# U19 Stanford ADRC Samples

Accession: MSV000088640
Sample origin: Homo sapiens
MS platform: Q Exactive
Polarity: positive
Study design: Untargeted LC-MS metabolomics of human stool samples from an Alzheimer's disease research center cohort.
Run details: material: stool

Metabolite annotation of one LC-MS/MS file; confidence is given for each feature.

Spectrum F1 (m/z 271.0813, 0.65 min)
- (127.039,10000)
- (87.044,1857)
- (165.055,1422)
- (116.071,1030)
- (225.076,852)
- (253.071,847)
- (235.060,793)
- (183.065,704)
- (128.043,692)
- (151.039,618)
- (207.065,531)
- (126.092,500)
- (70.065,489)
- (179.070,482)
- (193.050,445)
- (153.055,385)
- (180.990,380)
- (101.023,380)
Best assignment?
Ion formula C12H15O7+; adduct and structure open.
Peak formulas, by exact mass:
- 253.071: C12H13O6+ loss of H2O
- 235.060: C12H11O5+ loss of 2 H2O
- 225.076: C11H13O5+ loss of CH2O2
- 207.065: C11H11O4+ loss of CH2O2 + H2O
- 193.050: C10H9O4+ loss of C2H6O3
- 183.065: C9H11O4+ loss of C3H4O3
- 179.070: C10H11O3+ loss of C2H4O4
- 165.055: C9H9O3+ loss of C3H6O4
- 151.039: C8H7O3+ loss of C4H8O4
- 127.039: C6H7O3+ loss of C6H8O4
- 87.044: C4H7O2+ loss of C8H8O5

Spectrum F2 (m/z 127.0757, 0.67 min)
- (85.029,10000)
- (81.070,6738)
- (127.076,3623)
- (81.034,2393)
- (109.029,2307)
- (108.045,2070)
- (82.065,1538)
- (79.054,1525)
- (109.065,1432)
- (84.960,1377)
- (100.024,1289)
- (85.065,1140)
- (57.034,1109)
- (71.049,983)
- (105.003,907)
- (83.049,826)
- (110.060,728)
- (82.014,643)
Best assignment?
Ion formula C7H11O2+; adduct and structure open.
Peak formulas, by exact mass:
- 127.076: C7H11O2+ (precursor)
- 109.065: C7H9O+ loss of H2O
- 85.065: C5H9O+ loss of C2H2O
- 85.029: C4H5O2+ loss of C3H6
- 83.049: C5H7O+ loss of C2H4O
- 81.070: C6H9+ loss of CH2O2
- 81.034: C5H5O+ loss of C2H6O
- 79.054: C6H7+ loss of CH4O2
- 71.049: C4H7O+ loss of C3H4O
- 57.034: C3H5O+ loss of C4H6O

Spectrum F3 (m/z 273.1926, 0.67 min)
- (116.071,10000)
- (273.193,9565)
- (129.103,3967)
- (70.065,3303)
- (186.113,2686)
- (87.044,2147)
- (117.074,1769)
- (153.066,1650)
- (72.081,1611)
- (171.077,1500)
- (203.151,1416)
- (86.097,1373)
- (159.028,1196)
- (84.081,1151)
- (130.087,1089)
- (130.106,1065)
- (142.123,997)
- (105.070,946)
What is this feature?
C12H25N4O3+; most likely C12H24N4O3 as [M+H]+. No structure assigned.
Peak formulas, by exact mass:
- 273.193: C12H25N4O3+ (precursor)
- 203.151: C8H19N4O2+ loss of C4H6O
- 186.113: C9H16NO3+ loss of C3H9N3
- 171.077: C7H11N2O3+ loss of C5H14N2
- 142.123: C8H16NO+ loss of C4H9N3O2
- 130.087: C6H12NO2+ loss of C6H13N3O
- 129.103: C6H13N2O+ loss of C6H12N2O2
- 116.071: C5H10NO2+ loss of C7H15N3O
- 105.070: C8H9+ loss of C4H16N4O3
- 87.044: C4H7O2+ loss of C8H18N4O
- 86.097: C5H12N+ loss of C7H13N3O3
- 84.081: C5H10N+ loss of C7H15N3O3
- 72.081: C4H10N+
- 70.065: C4H8N+

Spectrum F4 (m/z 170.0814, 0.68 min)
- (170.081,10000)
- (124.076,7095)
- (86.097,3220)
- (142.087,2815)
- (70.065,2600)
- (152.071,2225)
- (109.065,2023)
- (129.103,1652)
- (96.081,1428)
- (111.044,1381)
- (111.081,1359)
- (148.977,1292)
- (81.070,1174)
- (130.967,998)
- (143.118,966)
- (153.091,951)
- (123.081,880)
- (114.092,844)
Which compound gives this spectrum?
Ion formula C8H12NO3+; adduct and structure open. Possibly formed in the source.
Peak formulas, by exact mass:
- 170.081: C8H12NO3+ (precursor)
- 152.071: C8H10NO2+ loss of H2O
- 142.087: C7H12NO2+ loss of CO
- 124.076: C7H10NO+ loss of CH2O2
- 114.092: C6H12NO+ loss of C2O2
- 111.081: C7H11O+ loss of CHNO2
- 111.044: C6H7O2+ loss of C2H5NO
- 109.065: C7H9O+ loss of CH3NO2
- 96.081: C6H10N+ loss of C2H2O3
- 86.097: C5H12N+ loss of C3O3
- 81.070: C6H9+ loss of C2H3NO3
- 70.065: C4H8N+ loss of C4H4O3

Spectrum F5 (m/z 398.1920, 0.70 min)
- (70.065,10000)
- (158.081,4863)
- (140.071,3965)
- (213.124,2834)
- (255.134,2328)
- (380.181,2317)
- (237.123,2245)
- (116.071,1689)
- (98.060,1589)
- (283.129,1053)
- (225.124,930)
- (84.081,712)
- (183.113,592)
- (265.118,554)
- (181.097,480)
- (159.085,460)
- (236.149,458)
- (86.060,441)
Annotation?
C18H28N3O7+; most likely C18H27N3O7 as [M+H]+. No structure assigned.
Peak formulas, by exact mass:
- 380.181: C18H26N3O6+ loss of H2O
- 283.129: C13H19N2O5+ loss of C5H9NO2
- 265.118: C13H17N2O4+ loss of C5H11NO3
- 255.134: C12H19N2O4+ loss of C6H9NO3
- 237.123: C12H17N2O3+ loss of C6H11NO4
- 236.149: C10H22NO5+ loss of C8H6N2O2
- 225.124: C11H17N2O3+ loss of C7H11NO4
- 213.124: C10H17N2O3+ loss of C8H11NO4
- 183.113: C9H15N2O2+
- 181.097: C9H13N2O2+
- 158.081: C7H12NO3+
- 140.071: C7H10NO2+
- 116.071: C5H10NO2+
- 98.060: C5H8NO+
- 86.060: C4H8NO+
- 84.081: C5H10N+
- 70.065: C4H8N+

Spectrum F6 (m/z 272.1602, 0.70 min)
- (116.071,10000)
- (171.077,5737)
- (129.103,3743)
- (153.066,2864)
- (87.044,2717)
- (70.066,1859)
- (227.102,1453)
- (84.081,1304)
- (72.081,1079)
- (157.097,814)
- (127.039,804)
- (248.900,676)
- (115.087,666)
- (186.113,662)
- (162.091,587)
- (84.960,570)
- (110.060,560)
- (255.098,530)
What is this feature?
C12H22N3O4+; most likely C12H21N3O4 as [M+H]+. No structure assigned.
Peak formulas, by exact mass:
- 227.102: C10H15N2O4+ loss of C2H7N
- 186.113: C9H16NO3+ loss of C3H6N2O
- 171.077: C7H11N2O3+ loss of C5H11NO
- 162.091: C10H12NO+ loss of C2H10N2O3
- 157.097: C7H13N2O2+ loss of C5H9NO2
- 153.066: C7H9N2O2+ loss of C5H13NO2
- 129.103: C6H13N2O+ loss of C6H9NO3
- 127.039: C6H7O3+ loss of C6H15N3O
- 116.071: C5H10NO2+ loss of C7H12N2O2
- 115.087: C5H11N2O+ loss of C7H11NO3
- 110.060: C6H8NO+ loss of C6H14N2O3
- 87.044: C4H7O2+ loss of C8H15N3O2
- 84.081: C5H10N+ loss of C7H12N2O4
- 72.081: C4H10N+
- 70.066: C4H8N+
Ranked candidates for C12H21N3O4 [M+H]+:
- Gly-Val-Pro, CC(C)C(NC(=O)CN)C(=O)N1CCCC1C(=O)O 13%
- CCC(C)C(NC(N)=O)C(=O)N1CCCC1C(=O)O (in silico) 4%
- not listed 83%

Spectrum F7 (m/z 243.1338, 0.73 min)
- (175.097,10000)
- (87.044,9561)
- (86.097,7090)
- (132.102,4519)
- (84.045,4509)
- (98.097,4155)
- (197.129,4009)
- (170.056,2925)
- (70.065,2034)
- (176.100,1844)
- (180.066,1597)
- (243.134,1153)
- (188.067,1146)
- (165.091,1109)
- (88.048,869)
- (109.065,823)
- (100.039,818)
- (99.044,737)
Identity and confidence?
Ion formula C11H19N2O4+; adduct and structure open.
Peak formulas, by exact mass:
- 243.134: C11H19N2O4+ (precursor)
- 197.129: C10H17N2O2+ loss of CH2O2
- 180.066: C9H10NO3+ loss of C2H9NO
- 175.097: C8H15O4+ loss of C3H4N2
- 165.091: C10H13O2+ loss of CH6N2O2
- 132.102: C6H14NO2+ loss of C5H5NO2
- 109.065: C7H9O+ loss of C4H10N2O3
- 100.039: C4H6NO2+ loss of C7H13NO2
- 99.044: C5H7O2+ loss of C6H12N2O2
- 98.097: C6H12N+ loss of C5H7NO4
- 87.044: C4H7O2+ loss of C7H12N2O2
- 86.097: C5H12N+ loss of C6H7NO4
- 84.045: C4H6NO+ loss of C7H13NO3
- 70.065: C4H8N+ loss of C7H11NO4

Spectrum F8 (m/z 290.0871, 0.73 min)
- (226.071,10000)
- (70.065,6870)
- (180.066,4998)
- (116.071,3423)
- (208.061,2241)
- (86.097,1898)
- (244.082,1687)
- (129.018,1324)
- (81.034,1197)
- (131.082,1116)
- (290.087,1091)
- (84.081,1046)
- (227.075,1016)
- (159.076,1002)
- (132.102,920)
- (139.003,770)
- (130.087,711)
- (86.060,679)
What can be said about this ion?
Ion formula C11H16NO8+; adduct and structure open.
Peak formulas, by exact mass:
- 290.087: C11H16NO8+ (precursor)
- 244.082: C10H14NO6+ loss of CH2O2
- 226.071: C10H12NO5+ loss of CH2O2 + H2O
- 208.061: C10H10NO4+ loss of CH6O4
- 180.066: C9H10NO3+ loss of C2H6O5
- 130.087: C6H12NO2+ loss of C5H4O6
- 129.018: C5H5O4+ loss of C6H11NO4
- 116.071: C5H10NO2+ loss of C6H6O6
- 86.097: C5H12N+
- 86.060: C4H8NO+
- 84.081: C5H10N+
- 81.034: C5H5O+
- 70.065: C4H8N+

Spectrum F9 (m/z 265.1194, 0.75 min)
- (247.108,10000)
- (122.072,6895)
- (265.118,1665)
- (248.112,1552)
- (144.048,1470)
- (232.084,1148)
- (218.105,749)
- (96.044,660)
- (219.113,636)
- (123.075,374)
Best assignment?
Ion formula C13H17N2O4+; adduct and structure open.
Peak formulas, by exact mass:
- 265.118: C13H17N2O4+ (precursor)
- 247.108: C13H15N2O3+ loss of H2O
- 232.084: C12H12N2O3+•
- 219.113: C12H15N2O2+ loss of CH2O2
- 96.044: C5H6NO+ loss of C8H11NO3

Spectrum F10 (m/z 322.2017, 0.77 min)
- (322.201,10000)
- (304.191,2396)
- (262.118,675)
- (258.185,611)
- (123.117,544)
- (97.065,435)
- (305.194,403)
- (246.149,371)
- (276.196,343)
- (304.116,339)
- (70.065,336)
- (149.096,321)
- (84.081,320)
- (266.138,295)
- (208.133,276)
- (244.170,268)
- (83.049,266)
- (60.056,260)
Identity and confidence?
C18H28NO4+; most likely C18H27NO4 as [M+H]+. No structure assigned.
Peak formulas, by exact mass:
- 322.201: C18H28NO4+ (precursor)
- 304.191: C18H26NO3+ loss of H2O
- 276.196: C17H26NO2+ loss of CH2O2
- 266.138: C14H20NO4+ loss of C4H8
- 258.185: C17H24NO+ loss of CH2O2 + H2O
- 246.149: C15H20NO2+ loss of C3H8O2
- 244.170: C16H22NO+ loss of C2H6O3
- 208.133: C12H18NO2+ loss of C6H10O2
- 149.096: C10H13O+ loss of C8H15NO3
- 123.117: C9H15+ loss of C9H13NO4
- 97.065: C6H9O+
- 84.081: C5H10N+
- 83.049: C5H7O+
- 70.065: C4H8N+

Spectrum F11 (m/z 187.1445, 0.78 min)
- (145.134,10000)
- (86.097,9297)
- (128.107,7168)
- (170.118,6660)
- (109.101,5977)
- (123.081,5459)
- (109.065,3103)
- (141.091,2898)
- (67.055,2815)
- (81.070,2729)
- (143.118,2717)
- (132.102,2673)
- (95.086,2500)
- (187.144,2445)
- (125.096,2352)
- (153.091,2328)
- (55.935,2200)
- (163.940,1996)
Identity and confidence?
C9H19N2O2+; most likely C9H15NO2 as [M+NH4]+. No structure assigned.
Peak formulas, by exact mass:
- 187.144: C9H19N2O2+ (precursor)
- 170.118: C9H16NO2+ loss of NH3
- 145.134: C7H17N2O+ loss of C2H2O
- 143.118: C7H15N2O+ loss of C2H4O
- 141.091: C8H13O2+ loss of CH6N2
- 132.102: C6H14NO2+ loss of C3H5N
- 128.107: C7H14NO+ loss of C2H5NO
- 125.096: C8H13O+ loss of CH6N2O
- 123.081: C8H11O+ loss of CH8N2O
- 109.101: C8H13+ loss of CH6N2O2
- 109.065: C7H9O+ loss of C2H10N2O
- 95.086: C7H11+ loss of C2H8N2O2
- 86.097: C5H12N+ loss of C4H7NO2
- 81.070: C6H9+ loss of C3H10N2O2
- 67.055: C5H7+ loss of C4H12N2O2

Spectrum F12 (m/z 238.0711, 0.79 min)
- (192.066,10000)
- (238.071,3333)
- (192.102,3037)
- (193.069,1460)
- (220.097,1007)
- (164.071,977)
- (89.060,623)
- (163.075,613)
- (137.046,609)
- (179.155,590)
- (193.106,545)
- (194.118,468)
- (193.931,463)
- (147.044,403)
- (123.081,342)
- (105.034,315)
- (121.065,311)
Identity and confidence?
C11H12NO5+; most likely C11H11NO5 as [M+H]+. No structure assigned.
Peak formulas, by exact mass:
- 238.071: C11H12NO5+ (precursor)
- 192.066: C10H10NO3+ loss of CH2O2
- 164.071: C9H10NO2+ loss of C2H2O3
- 163.075: C10H11O2+ loss of CHNO3
- 147.044: C9H7O2+ loss of C2H5NO3

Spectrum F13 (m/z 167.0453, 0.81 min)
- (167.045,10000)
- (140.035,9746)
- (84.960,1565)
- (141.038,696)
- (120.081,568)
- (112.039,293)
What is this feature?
C7H7N2O3+; most likely C7H6N2O3 as [M+H]+. No structure assigned. Class: Pyridines and derivatives.
Peak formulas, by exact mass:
- 167.045: C7H7N2O3+ (precursor)
- 140.035: C6H6NO3+ loss of HCN
Ranked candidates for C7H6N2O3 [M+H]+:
- 6-carbamoylpyridine-2-carboxylic acid, NC(=O)c1cccc(C(=O)O)n1 12%
- 2-carbamoylpyridine-4-carboxylic acid, NC(=O)c1cc(C(=O)O)ccn1 8%
- not listed 80%

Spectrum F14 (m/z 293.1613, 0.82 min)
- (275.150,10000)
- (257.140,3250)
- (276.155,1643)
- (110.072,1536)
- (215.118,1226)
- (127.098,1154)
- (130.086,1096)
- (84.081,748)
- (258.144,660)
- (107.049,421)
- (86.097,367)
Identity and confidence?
C14H21N4O3+ fits the precursor and fragments; [M+H]+ of C14H20N4O3. Structure not assigned.
Peak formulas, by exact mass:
- 275.150: C14H19N4O2+ loss of H2O
- 257.140: C14H17N4O+ loss of 2 H2O
- 215.118: C13H15N2O+ loss of CH6N2O2
- 130.086: C6H12NO2+ loss of C8H9N3O
- 127.098: C5H11N4+ loss of C9H10O3
- 110.072: C5H8N3+ loss of C9H13NO3
- 107.049: C7H7O+ loss of C7H14N4O2
- 84.081: C5H10N+

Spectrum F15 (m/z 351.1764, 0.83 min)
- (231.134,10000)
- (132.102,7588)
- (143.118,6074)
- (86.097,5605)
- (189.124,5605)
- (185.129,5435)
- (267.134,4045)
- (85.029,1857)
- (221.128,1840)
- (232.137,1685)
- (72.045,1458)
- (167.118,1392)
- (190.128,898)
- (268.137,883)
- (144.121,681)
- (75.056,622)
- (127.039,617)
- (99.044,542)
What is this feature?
C14H27N2O8+; most likely C14H26N2O8 as [M+H]+. No structure assigned.
Peak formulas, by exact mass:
- 267.134: C13H19N2O4+ loss of CH8O4
- 231.134: C10H19N2O4+ loss of C4H8O4
- 221.128: C12H17N2O2+ loss of C2H10O6
- 189.124: C8H17N2O3+ loss of C6H10O5
- 185.129: C9H17N2O2+ loss of C5H10O6
- 167.118: C9H15N2O+ loss of C5H12O7
- 143.118: C7H15N2O+
- 132.102: C6H14NO2+
- 127.039: C6H7O3+
- 99.044: C5H7O2+
- 86.097: C5H12N+
- 85.029: C4H5O2+
- 75.056: C2H7N2O+
- 72.045: C3H6NO+

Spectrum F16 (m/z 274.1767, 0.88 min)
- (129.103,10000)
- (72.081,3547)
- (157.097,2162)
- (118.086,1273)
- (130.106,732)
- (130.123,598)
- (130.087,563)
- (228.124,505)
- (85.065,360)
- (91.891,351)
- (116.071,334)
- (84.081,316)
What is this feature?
C12H24N3O4+; most likely C12H23N3O4 as [M+H]+. No structure assigned.
Peak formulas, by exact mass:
- 228.124: C11H18NO4+ loss of CH6N2
- 157.097: C7H13N2O2+ loss of C5H11NO2
- 130.123: C7H16NO+ loss of C5H8N2O3
- 130.087: C6H12NO2+ loss of C6H12N2O2
- 129.103: C6H13N2O+ loss of C6H11NO3
- 118.086: C5H12NO2+ loss of C7H12N2O2
- 72.081: C4H10N+
Ranked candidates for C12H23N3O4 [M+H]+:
- Gly-Val-Val, CC(C)C(NC(=O)C(NC(=O)CN)C(C)C)C(=O)O 45%
- Val-Gly-Val, CC(C)C(N)C(=O)NCC(=O)NC(C(=O)O)C(C)C 5%
- not listed 50%

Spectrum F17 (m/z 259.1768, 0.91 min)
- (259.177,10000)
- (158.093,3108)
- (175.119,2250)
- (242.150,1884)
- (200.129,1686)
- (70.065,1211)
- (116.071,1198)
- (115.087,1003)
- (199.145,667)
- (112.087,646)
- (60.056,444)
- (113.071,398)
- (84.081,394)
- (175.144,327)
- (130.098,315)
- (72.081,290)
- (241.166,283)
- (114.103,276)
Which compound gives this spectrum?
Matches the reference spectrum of Arg-C5:0. Formula C11H22N4O3, ion [M+H]+, structure CCCCC(=O)NC(CCCNC(=N)N)C(=O)O.
Peak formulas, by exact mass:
- 259.177: C11H23N4O3+ (precursor)
- 242.150: C11H20N3O3+ loss of NH3
- 241.166: C11H21N4O2+ loss of H2O
- 200.129: C10H18NO3+ (piece *CCCC(NC(=O)CCCC)C(=O)O)
- 199.145: C10H19N2O2+ loss of CH4N2O
- 175.119: C6H15N4O2+ (piece *NC(CCCNC(=N)N)C(=O)O)
- 158.093: C6H12N3O2+ (piece *C(CCCNC(=N)N)C(=O)O)
- 130.098: C5H12N3O+ loss of C6H11NO2
- 116.071: C5H10NO2+ loss of C6H13N3O
- 115.087: C5H11N2O+ loss of C6H12N2O2
- 114.103: C5H12N3+ loss of C6H11NO3
- 113.071: C5H9N2O+ loss of C6H14N2O2
- 112.087: C5H10N3+ loss of C6H13NO3
- 72.081: C4H10N+ loss of C7H13N3O3
- 70.065: C4H8N+ loss of C7H15N3O3

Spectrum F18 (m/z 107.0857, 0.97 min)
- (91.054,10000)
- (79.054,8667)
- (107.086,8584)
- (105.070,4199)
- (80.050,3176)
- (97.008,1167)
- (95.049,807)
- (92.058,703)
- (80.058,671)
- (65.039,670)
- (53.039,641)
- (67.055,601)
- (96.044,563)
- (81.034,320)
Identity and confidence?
Ion formula C8H11+; adduct and structure open.
Peak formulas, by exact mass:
- 107.086: C8H11+ (precursor)
- 91.054: C7H7+ loss of CH4
- 79.054: C6H7+ loss of C2H4
- 67.055: C5H7+ loss of C3H4
- 65.039: C5H5+ loss of C3H6
- 53.039: C4H5+ loss of C4H6
Ranked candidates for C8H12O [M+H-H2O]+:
- 2,5-dimethylcyclohexa-2,4-dien-1-ol, CC1=CC=C(C)C(O)C1 7%
- 1,5-dimethylcyclohexa-2,4-dien-1-ol, CC1=CC=CC(C)(O)C1 6%
- 1,4-dimethylcyclohexa-2,4-dien-1-ol, CC1=CCC(C)(O)C=C1 5%
- not listed 82%

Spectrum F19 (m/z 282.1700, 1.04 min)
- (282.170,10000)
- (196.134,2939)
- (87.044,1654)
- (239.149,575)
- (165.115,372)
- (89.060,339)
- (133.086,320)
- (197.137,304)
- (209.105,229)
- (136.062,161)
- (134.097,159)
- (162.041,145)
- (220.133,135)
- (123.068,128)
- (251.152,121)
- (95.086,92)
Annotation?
Ion formula C15H24NO4+; adduct and structure open.
Peak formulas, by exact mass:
- 282.170: C15H24NO4+ (precursor)
- 220.133: C13H18NO2+ loss of C2H6O2
- 196.134: C11H18NO2+ loss of C4H6O2
- 165.115: C10H15NO+•
- 134.097: C9H12N+ loss of C6H12O4
- 87.044: C4H7O2+ loss of C11H17NO2

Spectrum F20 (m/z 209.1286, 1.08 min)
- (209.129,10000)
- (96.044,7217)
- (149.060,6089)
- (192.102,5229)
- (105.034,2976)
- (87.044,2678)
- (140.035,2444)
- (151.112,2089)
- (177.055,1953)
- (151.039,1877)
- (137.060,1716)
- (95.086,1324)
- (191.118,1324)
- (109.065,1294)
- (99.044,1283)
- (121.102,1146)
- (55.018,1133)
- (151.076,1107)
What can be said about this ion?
Tentative composition C11H17N2O2+.
Peak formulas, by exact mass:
- 209.129: C11H17N2O2+ (precursor)
- 192.102: C11H14NO2+ loss of NH3
- 191.118: C11H15N2O+ loss of H2O
- 151.112: C10H15O+ loss of CH2N2O
- 151.076: C9H11O2+ loss of C2H6N2
- 149.060: C9H9O2+ loss of C2H8N2
- 137.060: C8H9O2+ loss of C3H8N2
- 121.102: C9H13+ loss of C2H4N2O2
- 109.065: C7H9O+ loss of C4H8N2O
- 105.034: C7H5O+ loss of C4H12N2O
- 99.044: C5H7O2+ loss of C6H10N2
- 96.044: C5H6NO+ loss of C6H11NO
- 95.086: C7H11+ loss of C4H6N2O2
- 87.044: C4H7O2+ loss of C7H10N2
- 55.018: C3H3O+ loss of C8H14N2O

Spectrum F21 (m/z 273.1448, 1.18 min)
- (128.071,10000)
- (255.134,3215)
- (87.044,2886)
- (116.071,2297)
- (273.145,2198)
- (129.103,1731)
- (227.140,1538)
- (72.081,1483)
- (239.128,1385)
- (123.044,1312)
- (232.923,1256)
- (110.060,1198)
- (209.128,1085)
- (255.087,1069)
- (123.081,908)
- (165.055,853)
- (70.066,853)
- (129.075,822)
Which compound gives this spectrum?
C12H21N2O5+; most likely C12H20N2O5 as [M+H]+. No structure assigned.
Peak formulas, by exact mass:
- 273.145: C12H21N2O5+ (precursor)
- 255.134: C12H19N2O4+ loss of H2O
- 227.140: C11H19N2O3+ loss of CH2O2
- 209.128: C11H17N2O2+ loss of CH2O2 + H2O
- 165.055: C9H9O3+ loss of C3H12N2O2
- 129.103: C6H13N2O+ loss of C6H8O4
- 128.071: C6H10NO2+ loss of C6H11NO3
- 123.081: C8H11O+ loss of C4H10N2O4
- 123.044: C7H7O2+ loss of C5H14N2O3
- 116.071: C5H10NO2+ loss of C7H11NO3
- 110.060: C6H8NO+ loss of C6H13NO4
- 87.044: C4H7O2+ loss of C8H14N2O3
- 72.081: C4H10N+
- 70.066: C4H8N+
Ranked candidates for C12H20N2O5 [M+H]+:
- CC(C)C(NC(=O)C1CCCC(C(=O)O)N1)C(=O)O (in silico) 11%
- not listed 89%

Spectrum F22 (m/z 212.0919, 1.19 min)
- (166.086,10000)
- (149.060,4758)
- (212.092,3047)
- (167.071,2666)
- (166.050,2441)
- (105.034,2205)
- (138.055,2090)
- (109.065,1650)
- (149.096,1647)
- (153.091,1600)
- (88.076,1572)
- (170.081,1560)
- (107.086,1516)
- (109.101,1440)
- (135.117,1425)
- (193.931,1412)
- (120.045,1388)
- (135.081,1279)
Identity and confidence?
C10H14NO4+; most likely C10H13NO4 as [M+H]+. No structure assigned.
Peak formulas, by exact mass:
- 212.092: C10H14NO4+ (precursor)
- 170.081: C8H12NO3+ loss of C2H2O
- 167.071: C9H11O3+ loss of CH3NO
- 166.086: C9H12NO2+ loss of CH2O2
- 166.050: C8H8NO3+ loss of C2H6O
- 153.091: C9H13O2+ loss of CHNO2
- 149.060: C9H9O2+ loss of CH5NO2
- 138.055: C7H8NO2+ loss of C3H6O2
- 135.081: C9H11O+ loss of CH3NO3
- 120.045: C7H6NO+ loss of C3H8O3
- 109.101: C8H13+ loss of C2HNO4
- 109.065: C7H9O+ loss of C3H5NO3
- 107.086: C8H11+ loss of C2H3NO4
- 105.034: C7H5O+ loss of C3H9NO3
- 88.076: C4H10NO+ loss of C6H4O3
Ranked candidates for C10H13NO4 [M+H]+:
- methyldopa, CC(N)(Cc1ccc(O)c(O)c1)C(=O)O 12%
- CC12C(O)=NC(=O)C1(CO)C1CCC2O1 5%
- ethyl 2-hydroxy-2-(4-hydroxyanilino)acetate, CCOC(=O)C(O)Nc1ccc(O)cc1 3%
- not listed 80%

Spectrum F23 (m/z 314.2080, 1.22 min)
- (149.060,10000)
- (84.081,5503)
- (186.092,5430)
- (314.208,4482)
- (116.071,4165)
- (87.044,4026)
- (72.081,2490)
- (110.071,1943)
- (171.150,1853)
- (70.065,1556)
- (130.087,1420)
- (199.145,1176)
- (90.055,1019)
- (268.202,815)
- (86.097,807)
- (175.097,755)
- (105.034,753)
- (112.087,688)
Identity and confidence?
C15H28N3O4+; most likely C15H27N3O4 as [M+H]+. No structure assigned.
Peak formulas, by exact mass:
- 314.208: C15H28N3O4+ (precursor)
- 268.202: C14H26N3O2+ loss of CH2O2
- 199.145: C10H19N2O2+ loss of C5H9NO2
- 186.092: C12H12NO+ loss of C3H16N2O3
- 175.097: C8H15O4+ loss of C7H13N3
- 171.150: C9H19N2O+ loss of C6H9NO3
- 149.060: C9H9O2+ loss of C6H19N3O2
- 130.087: C6H12NO2+ loss of C9H16N2O2
- 116.071: C5H10NO2+ loss of C10H18N2O2
- 112.087: C5H10N3+
- 110.071: C5H8N3+
- 105.034: C7H5O+
- 90.055: C3H8NO2+
- 87.044: C4H7O2+
- 86.097: C5H12N+
- 84.081: C5H10N+
- 72.081: C4H10N+
- 70.065: C4H8N+
Ranked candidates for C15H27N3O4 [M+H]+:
- Val-Val-Pro, CC(C)C(N)C(=O)NC(C(=O)N1CCCC1C(=O)O)C(C)C 28%
- not listed 72%

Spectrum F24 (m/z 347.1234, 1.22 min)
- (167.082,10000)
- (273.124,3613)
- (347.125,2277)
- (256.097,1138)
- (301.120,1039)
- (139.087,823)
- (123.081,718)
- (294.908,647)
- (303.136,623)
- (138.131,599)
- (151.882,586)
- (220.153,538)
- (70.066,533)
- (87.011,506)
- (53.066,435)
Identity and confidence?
C17H19N2O6+; most likely C17H18N2O6 as [M+H]+. No structure assigned.
Peak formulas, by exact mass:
- 347.125: C17H19N2O6+ (precursor)
- 273.124: C15H17N2O3+ loss of C2H2O3
- 256.097: C15H14NO3+ loss of C2H5NO3
- 167.082: C8H11N2O2+ loss of C9H8O4
- 139.087: C7H11N2O+
- 123.081: C8H11O+
- 70.066: C4H8N+

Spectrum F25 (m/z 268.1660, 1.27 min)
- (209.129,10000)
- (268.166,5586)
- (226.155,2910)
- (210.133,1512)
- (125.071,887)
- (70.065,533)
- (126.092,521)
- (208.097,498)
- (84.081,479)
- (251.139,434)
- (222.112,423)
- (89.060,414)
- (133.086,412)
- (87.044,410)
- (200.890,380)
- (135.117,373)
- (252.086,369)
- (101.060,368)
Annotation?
Ion formula C13H22N3O3+; adduct and structure open.
Peak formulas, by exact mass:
- 268.166: C13H22N3O3+ (precursor)
- 251.139: C13H19N2O3+ loss of NH3
- 226.155: C11H20N3O2+ loss of C2H2O
- 222.112: C12H16NO3+ loss of CH6N2
- 209.129: C11H17N2O2+ loss of C2H5NO
- 208.097: C11H14NO3+ loss of C2H8N2
- 126.092: C7H12NO+ loss of C6H10N2O2
- 125.071: C6H9N2O+ loss of C7H13NO2
- 87.044: C4H7O2+ loss of C9H15N3O
- 84.081: C5H10N+ loss of C8H12N2O3
- 70.065: C4H8N+ loss of C9H14N2O3

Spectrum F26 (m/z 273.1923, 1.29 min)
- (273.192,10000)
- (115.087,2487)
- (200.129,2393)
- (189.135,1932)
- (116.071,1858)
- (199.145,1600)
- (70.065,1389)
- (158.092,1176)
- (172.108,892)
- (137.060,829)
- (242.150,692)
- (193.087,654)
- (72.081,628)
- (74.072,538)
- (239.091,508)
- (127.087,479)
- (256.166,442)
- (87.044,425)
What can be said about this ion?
C12H25N4O3+; most likely C12H24N4O3 as [M+H]+. No structure assigned.
Peak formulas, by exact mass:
- 273.192: C12H25N4O3+ (precursor)
- 256.166: C12H22N3O3+ loss of NH3
- 242.150: C11H20N3O3+ loss of CH5N
- 200.129: C10H18NO3+ loss of C2H7N3
- 199.145: C10H19N2O2+ loss of C2H6N2O
- 189.135: C7H17N4O2+ loss of C5H8O
- 172.108: C7H14N3O2+ loss of C5H11NO
- 158.092: C6H12N3O2+ loss of C6H13NO
- 137.060: C8H9O2+ loss of C4H16N4O
- 127.087: C6H11N2O+ loss of C6H14N2O2
- 116.071: C5H10NO2+ loss of C7H15N3O
- 115.087: C5H11N2O+ loss of C7H14N2O2
- 87.044: C4H7O2+ loss of C8H18N4O
- 72.081: C4H10N+
- 70.065: C4H8N+

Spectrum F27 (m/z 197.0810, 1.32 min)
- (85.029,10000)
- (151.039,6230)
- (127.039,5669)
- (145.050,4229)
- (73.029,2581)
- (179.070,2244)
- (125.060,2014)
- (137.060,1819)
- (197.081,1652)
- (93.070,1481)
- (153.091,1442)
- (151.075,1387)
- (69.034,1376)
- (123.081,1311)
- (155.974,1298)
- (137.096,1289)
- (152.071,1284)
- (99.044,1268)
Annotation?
Best formula C10H12O4 as [M+H]+; not identified further.
Peak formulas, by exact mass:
- 197.081: C10H13O4+ (precursor)
- 179.070: C10H11O3+ loss of H2O
- 153.091: C9H13O2+ loss of CO2
- 151.075: C9H11O2+ loss of CH2O2
- 151.039: C8H7O3+ loss of C2H6O
- 145.050: C6H9O4+ loss of C4H4
- 137.060: C8H9O2+ loss of C2H4O2
- 127.039: C6H7O3+ loss of C4H6O
- 125.060: C7H9O2+ loss of C3H4O2
- 123.081: C8H11O+ loss of C2H2O3
- 99.044: C5H7O2+ loss of C5H6O2
- 93.070: C7H9+ loss of C3H4O4
- 85.029: C4H5O2+ loss of C6H8O2
- 73.029: C3H5O2+ loss of C7H8O2
- 69.034: C4H5O+ loss of C6H8O3

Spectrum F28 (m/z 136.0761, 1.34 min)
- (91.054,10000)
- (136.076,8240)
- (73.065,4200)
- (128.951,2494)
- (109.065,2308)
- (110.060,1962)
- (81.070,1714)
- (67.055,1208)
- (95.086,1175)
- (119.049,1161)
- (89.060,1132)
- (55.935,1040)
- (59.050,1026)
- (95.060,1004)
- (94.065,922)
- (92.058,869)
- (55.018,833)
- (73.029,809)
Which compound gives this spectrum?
Ion formula C8H10NO+; adduct and structure open.
Peak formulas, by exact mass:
- 136.076: C8H10NO+ (precursor)
- 119.049: C8H7O+ loss of NH3
- 110.060: C6H8NO+ loss of C2H2
- 109.065: C7H9O+ loss of HCN
- 94.065: C6H8N+ loss of C2H2O
- 91.054: C7H7+ loss of CH3NO
- 81.070: C6H9+ loss of C2HNO
- 67.055: C5H7+ loss of C3H3NO
- 59.050: C3H7O+ loss of C5H3N
- 55.018: C3H3O+ loss of C5H7N

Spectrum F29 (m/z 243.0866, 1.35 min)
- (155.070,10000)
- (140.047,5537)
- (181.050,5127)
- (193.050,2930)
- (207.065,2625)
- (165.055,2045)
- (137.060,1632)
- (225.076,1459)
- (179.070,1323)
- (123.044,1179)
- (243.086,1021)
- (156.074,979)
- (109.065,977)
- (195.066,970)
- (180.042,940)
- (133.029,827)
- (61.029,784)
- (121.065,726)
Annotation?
C11H15O6+; most likely C11H14O6 as [M+H]+. No structure assigned.
Peak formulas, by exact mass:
- 243.086: C11H15O6+ (precursor)
- 225.076: C11H13O5+ loss of H2O
- 207.065: C11H11O4+ loss of 2 H2O
- 195.066: C10H11O4+ loss of CH4O2
- 193.050: C10H9O4+ loss of CH6O2
- 181.050: C9H9O4+ loss of C2H6O2
- 179.070: C10H11O3+ loss of CH2O2 + H2O
- 165.055: C9H9O3+ loss of C2H6O3
- 155.070: C8H11O3+ loss of C3H4O3
- 140.047: C7H8O3+•
- 137.060: C8H9O2+ loss of C3H6O4
- 133.029: C8H5O2+ loss of C3H10O4
- 123.044: C7H7O2+ loss of C4H8O4
- 121.065: C8H9O+ loss of C3H6O5
- 109.065: C7H9O+ loss of C4H6O5
- 61.029: C2H5O2+ loss of C9H10O4
Ranked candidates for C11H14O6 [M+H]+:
- 2,3-dihydroxy-1-(4-hydroxy-3,5-dimethoxyphenyl)propan-1-one, COc1cc(C(=O)C(O)CO)cc(OC)c1O 48%
- methyl 2-hydroxy-2-(4-hydroxy-3,5-dimethoxyphenyl)acetate, COC(=O)C(O)c1cc(OC)c(O)c(OC)c1 4%
- not listed 48%
